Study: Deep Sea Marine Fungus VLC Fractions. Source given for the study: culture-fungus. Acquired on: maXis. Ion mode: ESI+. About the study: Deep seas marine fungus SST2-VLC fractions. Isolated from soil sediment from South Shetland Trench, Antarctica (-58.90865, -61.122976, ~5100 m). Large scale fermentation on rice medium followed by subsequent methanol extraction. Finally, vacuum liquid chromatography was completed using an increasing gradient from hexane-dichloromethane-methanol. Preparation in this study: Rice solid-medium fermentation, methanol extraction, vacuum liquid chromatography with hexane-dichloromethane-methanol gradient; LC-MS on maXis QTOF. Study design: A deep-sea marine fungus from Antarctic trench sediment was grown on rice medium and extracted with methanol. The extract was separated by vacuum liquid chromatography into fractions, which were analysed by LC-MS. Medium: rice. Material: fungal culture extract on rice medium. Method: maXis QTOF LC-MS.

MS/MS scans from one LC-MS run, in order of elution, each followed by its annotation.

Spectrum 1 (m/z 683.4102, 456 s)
strong (>50%): [683.4101 [precursor]]
medium (10-50%): [218.0542 [C10H11NaO4+•] 304.0908 [C14H17NaO6+•] 322.1015 [C14H19NaO7+•]]
weak (<10%): [97.0256 [C3H6NaO2+] 98.0333 127.0362 [C4H8NaO3+] 138.0283 156.0387 176.0435 189.0517 [C9H10NaO3+] 217.0465 [C10H10NaO4+] 219.0606 294.1064 305.0973 323.1073 579.3627 [C34H52NaO6+] 665.3997 [C38H58NaO8+ loss of H2O]]
Call: C38H60NaO9+; most likely C38H60O9 as [M+Na]+. No structure assigned. Likely class: Prenol lipids.

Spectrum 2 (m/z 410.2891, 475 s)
strong (>50%): [364.2834 [C22H38NO3+ loss of CH2O2] 392.2789 [C23H38NO4+ loss of H2O]]
medium (10-50%): [128.0700 [C6H10NO2+] 140.0704 [C7H10NO2+] 154.0494 [C7H8NO3+] 172.0597 [C7H10NO4+] 335.1665 346.2737 [C22H36NO2+ loss of CH2O2 + H2O] 365.2870 374.2684 [C23H36NO3+ loss of 2 H2O] 393.2803 407.2395 407.2909 408.3440 410.2883 [precursor]]
weak (<10%): [95.0852 [C7H11+] 173.0949 [C12H13O+] 375.2722]
Call: C23H40NO5+; most likely C23H39NO5 as [M+H]+. No structure assigned.

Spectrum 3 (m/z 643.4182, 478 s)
strong (>50%): [265.1065 [C14H17O5+] 283.1169 [C14H19O6+] 607.3975 [C38H55O6+ loss of 2 H2O] 625.4075 [C38H57O7+ loss of H2O] 643.4181 [precursor]]
medium (10-50%): [95.0852 [C7H11+] 107.0850 [C8H11+] 119.0849 [C9H11+] 149.0592 [C9H9O2+] 167.0697 [C9H11O3+] 203.0696 [C12H11O3+] 281.1010 [C14H17O6+] 343.2992 [C24H39O+] 389.1945 [C22H29O6+] 521.3611 [C34H49O4+] 589.3869 [C38H53O5+ loss of 3 H2O] 608.4002 626.4119]
Call: The ion is C38H59O8+. Likely class: Prenol lipids.

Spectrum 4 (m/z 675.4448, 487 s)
strong (>50%): [375.3249 [C25H43O2+] 675.4443 [precursor]]
medium (10-50%): [95.0850 [C7H11+] 107.0849 [C8H11+] 109.1006 [C8H13+] 111.0798 [C7H11O+] 119.0851 [C9H11+] 121.1007 [C9H13+] 123.1164 [C9H15+] 149.1322 [C11H17+] 195.0648 [C10H11O4+] 219.2104 [C16H27+] 237.2209 [C16H29O+] 325.2882 [C24H37+] 343.2987 [C24H39O+] 357.3138 [C25H41O+] 376.3285 607.3304]
Call: The ion is C39H63O9+.

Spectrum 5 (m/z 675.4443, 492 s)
strong (>50%): [375.3246 [C25H43O2+] 607.3299 675.4434 [precursor]]
medium (10-50%): [95.0850 [C7H11+] 97.1007 [C7H13+] 107.0850 [C8H11+] 109.1006 [C8H13+] 119.0849 [C9H11+] 121.1006 [C9H13+] 123.1160 [C9H15+] 195.0646 [C10H11O4+] 219.2100 [C16H27+] 237.2207 [C16H29O+] 325.2886 [C24H37+] 343.2989 [C24H39O+] 357.3141 [C25H41O+] 376.3283 672.5244]
Call: The ion is C39H63O9+.

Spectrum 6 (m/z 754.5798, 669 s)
strong (>50%): [574.5170 [C37H68NO3+] 736.5696 [C43H78NO8+ loss of H2O]]
medium (10-50%): [276.2683 [C19H34N+] 280.2628 [C18H34NO+] 538.4965 556.5067 [C37H66NO2+] 557.5104 575.5203 737.5729 738.5761 752.4866]
weak (<10%): [95.0852 [C7H11+] 105.0694 [C8H9+] 109.1008 [C8H13+] 133.1008 [C10H13+] 277.2714 510.5017 [C36H64N+] 752.9892]
Call: C43H80NO9+; most likely C43H79NO9 as [M+H]+. No structure assigned.

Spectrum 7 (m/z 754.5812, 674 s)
strong (>50%): [574.5172 [C37H68NO3+] 736.5697 [C43H78NO8+ loss of H2O]]
medium (10-50%): [276.2684 [C19H34N+] 280.2627 [C18H34NO+] 538.4957 556.5070 [C37H66NO2+] 557.5104 575.5203 737.5731 738.5763 752.4854]
weak (<10%): [95.0851 [C7H11+] 97.1010 [C7H13+] 119.0849 [C9H11+] 277.2704 510.5011 [C36H64N+] 576.5239 752.9905]
Call: C43H80NO9+; most likely C43H79NO9 as [M+H]+. No structure assigned.

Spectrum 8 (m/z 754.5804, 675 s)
strong (>50%): [574.5173 [C37H68NO3+] 736.5701 [C43H78NO8+ loss of H2O]]
medium (10-50%): [276.2677 [C19H34N+] 280.2630 [C18H34NO+] 538.4965 556.5071 [C37H66NO2+] 557.5104 575.5210 737.5732 738.5764]
weak (<10%): [95.0851 [C7H11+] 105.0692 [C8H9+] 109.1009 [C8H13+] 133.1008 [C10H13+] 277.2711 394.3304 [C24H44NO3+] 510.5016 [C36H64N+] 576.5240]
Call: C43H80NO9+; most likely C43H79NO9 as [M+H]+. No structure assigned.
